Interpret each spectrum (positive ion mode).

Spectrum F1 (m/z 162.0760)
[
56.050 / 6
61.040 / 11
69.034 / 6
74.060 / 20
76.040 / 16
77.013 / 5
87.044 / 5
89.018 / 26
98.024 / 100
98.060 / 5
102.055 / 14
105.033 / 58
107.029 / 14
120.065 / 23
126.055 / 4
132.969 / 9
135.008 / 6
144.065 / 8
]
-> Likely formula C6H11NO4 ([M+H]+, ion C6H12NO4+). tR 6.7 min.
Peak assignments: 144.065 = C6H10NO3+ loss of H2O; 126.055 = C6H8NO2+ loss of 2 H2O; 120.065 = C4H10NO3+ loss of C2H2O; 102.055 = C4H8NO2+ loss of C2H4O2; 98.060 = C5H8NO+ loss of CH2O2 + H2O; 98.024 = C4H4NO2+ loss of C2H8O2; 87.044 = C4H7O2+ loss of C2H5NO2; 76.040 = C2H6NO2+ loss of C4H6O2; 74.060 = C3H8NO+ loss of C3H4O3; 69.034 = C4H5O+ loss of C2H7NO3; 56.050 = C3H6N+
Possible structures for C6H11NO4 [M+H]+ (probability): N-acetyl-threonine, CC(=O)NC(C(=O)O)C(C)O, p=0.06; 3-hydroxybutyroyl glycine, CC(O)CC(=O)NCC(=O)O, p=0.04; none of these, p=0.90

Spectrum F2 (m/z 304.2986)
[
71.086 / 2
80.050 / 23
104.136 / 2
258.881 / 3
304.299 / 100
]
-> Cetylpyridinium, CCCCCCCCCCCCCCCC[n+]1ccccc1 or a close isomer (C21H38N, [M]+). Likely class: Pyridines and derivatives. tR 6.8 min.
Peak assignments: 304.299 = precursor; 80.050 = C5H6N+; 71.086 = C5H11+
Possible structures for C21H38N [M]+ (probability): Cetylpyridinium, CCCCCCCCCCCCCCCC[n+]1ccccc1, p=0.92; none of these, p=0.08

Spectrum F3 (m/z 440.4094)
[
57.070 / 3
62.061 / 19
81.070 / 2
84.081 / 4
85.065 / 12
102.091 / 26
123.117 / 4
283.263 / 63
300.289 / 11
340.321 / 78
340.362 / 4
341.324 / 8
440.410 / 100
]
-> Likely formula C27H53NO3 ([M+H]+, ion C27H54NO3+). tR 6.8 min.
Peak assignments: 440.410 = precursor; 340.321 = C21H42NO2+; 300.289 = C18H38NO2+; 283.263 = C18H35O2+; 123.117 = C9H15+; 102.091 = C5H12NO+; 85.065 = C5H9O+; 84.081 = C5H10N+; 62.061 = C2H8NO+
Possible structures for C27H53NO3 [M+H]+ (probability): CCCCCCCCCCCCCCCC(=O)OCCN1C(C)(C)CC(O)CC1(C)C (in silico), p=0.20; none of these, p=0.80

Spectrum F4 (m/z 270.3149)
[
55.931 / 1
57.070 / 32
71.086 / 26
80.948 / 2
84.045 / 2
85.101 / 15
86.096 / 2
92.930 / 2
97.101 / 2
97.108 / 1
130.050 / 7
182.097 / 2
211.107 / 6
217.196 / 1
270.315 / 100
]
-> The ion is C18H40N+. Likely class: Organonitrogen compounds. tR 6.9 min.
Peak assignments: 270.315 = precursor; 97.101 = C7H13+; 86.096 = C5H12N+; 85.101 = C6H13+; 71.086 = C5H11+; 57.070 = C4H9+

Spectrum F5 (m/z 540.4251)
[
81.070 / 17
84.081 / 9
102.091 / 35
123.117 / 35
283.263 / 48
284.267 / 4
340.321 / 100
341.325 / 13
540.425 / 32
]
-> The ion is C31H58NO6+. tR 6.9 min.
Peak assignments: 540.425 = precursor; 340.321 = C21H42NO2+; 283.263 = C18H35O2+; 123.117 = C9H15+; 102.091 = C5H12NO+; 84.081 = C5H10N+; 81.070 = C6H9+

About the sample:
Species: Homo sapiens
Instrument: Q Exactive
Clinical group: type 1 diabetes, overweight
Method: C18 RP-UHPLC, positive mode, Q Exactive
Material: urine
Project: IIN - Seed Urine Data
Repository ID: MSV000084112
